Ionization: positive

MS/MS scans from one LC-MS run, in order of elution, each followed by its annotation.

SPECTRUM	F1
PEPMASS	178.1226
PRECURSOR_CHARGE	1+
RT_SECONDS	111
x:58.0656; intensity:16; annotation:C3H8N+
x:88.0216; intensity:5
x:91.0542; intensity:11; annotation:C7H7+ loss of C4H9NO
x:119.0493; intensity:50; annotation:C8H7O+ loss of C3H9N
x:131.9742; intensity:2
x:155.9748; intensity:4
x:178.1227; intensity:100; annotation:precursor
END
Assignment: Composition C11H16NO+; not identified further. Class: Benzene and substituted derivatives.
Possible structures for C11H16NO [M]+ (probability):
  (3-formylphenyl)methyl-trimethylazanium, C[N+](C)(C)Cc1cccc(C=O)c1 (34%)
  (2-formylphenyl)methyl-trimethylazanium, C[N+](C)(C)Cc1ccccc1C=O (27%)
  trimethyl(phenacyl)azanium, C[N+](C)(C)CC(=O)c1ccccc1 (16%)
  (4-formylphenyl)methyl-trimethylazanium, C[N+](C)(C)Cc1ccc(C=O)cc1 (4%)
  not listed (19%)

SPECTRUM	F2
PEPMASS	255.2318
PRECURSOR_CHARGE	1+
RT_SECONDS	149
x:55.0548; intensity:40; annotation:C4H7+
x:57.0704; intensity:100; annotation:C4H9+
x:67.0546; intensity:30; annotation:C5H7+
x:69.0703; intensity:96; annotation:C5H9+
x:71.0859; intensity:72; annotation:C5H11+
x:79.0545; intensity:14; annotation:C6H7+
x:81.0702; intensity:70; annotation:C6H9+
x:83.0857; intensity:89; annotation:C6H11+
x:85.1013; intensity:39; annotation:C6H13+
x:93.0700; intensity:38; annotation:C7H9+
x:95.0857; intensity:67; annotation:C7H11+
x:97.0650; intensity:46; annotation:C6H9O+
x:97.1013; intensity:70; annotation:C7H13+
x:107.0857; intensity:47; annotation:C8H11+
x:109.1013; intensity:39; annotation:C8H13+
x:111.0805; intensity:26; annotation:C7H11O+
x:111.1168; intensity:17; annotation:C8H15+
x:121.1013; intensity:67; annotation:C9H13+
x:123.1170; intensity:24; annotation:C9H15+
x:125.0962; intensity:32; annotation:C8H13O+
x:135.1169; intensity:68; annotation:C10H15+
x:139.1120; intensity:33; annotation:C9H15O+
x:149.1327; intensity:51
x:153.1276; intensity:17; annotation:C10H17O+
x:163.1483; intensity:32
x:167.1434; intensity:12; annotation:C11H19O+ loss of C5H12O
x:219.2111; intensity:58; annotation:C16H27+ loss of 2 H2O
x:237.2218; intensity:32; annotation:C16H29O+ loss of H2O
END
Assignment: Composition C16H31O2+; not identified further.

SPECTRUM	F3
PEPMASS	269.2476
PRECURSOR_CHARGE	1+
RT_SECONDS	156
x:55.0548; intensity:21; annotation:C4H7+
x:57.0704; intensity:41; annotation:C4H9+
x:60.0449; intensity:21
x:69.0703; intensity:84; annotation:C5H9+
x:71.0860; intensity:33; annotation:C5H11+
x:81.0701; intensity:44; annotation:C6H9+
x:83.0856; intensity:49; annotation:C6H11+
x:85.0651; intensity:19; annotation:C5H9O+
x:85.1015; intensity:10; annotation:C6H13+
x:95.0855; intensity:60; annotation:C7H11+
x:97.1015; intensity:55; annotation:C7H13+
x:107.0857; intensity:29; annotation:C8H11+
x:109.1013; intensity:100; annotation:C8H13+
x:111.1170; intensity:33; annotation:C8H15+
x:121.1012; intensity:35; annotation:C9H13+
x:123.1168; intensity:76; annotation:C9H15+
x:127.1119; intensity:21; annotation:C8H15O+
x:135.1168; intensity:21; annotation:C10H15+
x:137.1327; intensity:52; annotation:C10H17+
x:149.1326; intensity:24
x:151.1482; intensity:11; annotation:C11H19+
x:163.1486; intensity:13
x:177.1639; intensity:11
x:191.1797; intensity:10; annotation:C14H23+ loss of C3H10O2
x:228.2321; intensity:76
x:233.2276; intensity:23; annotation:C17H29+ loss of 2 H2O
x:251.2011; intensity:12
x:269.2482; intensity:23; annotation:precursor
END
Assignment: Composition C17H33O2+; not identified further.
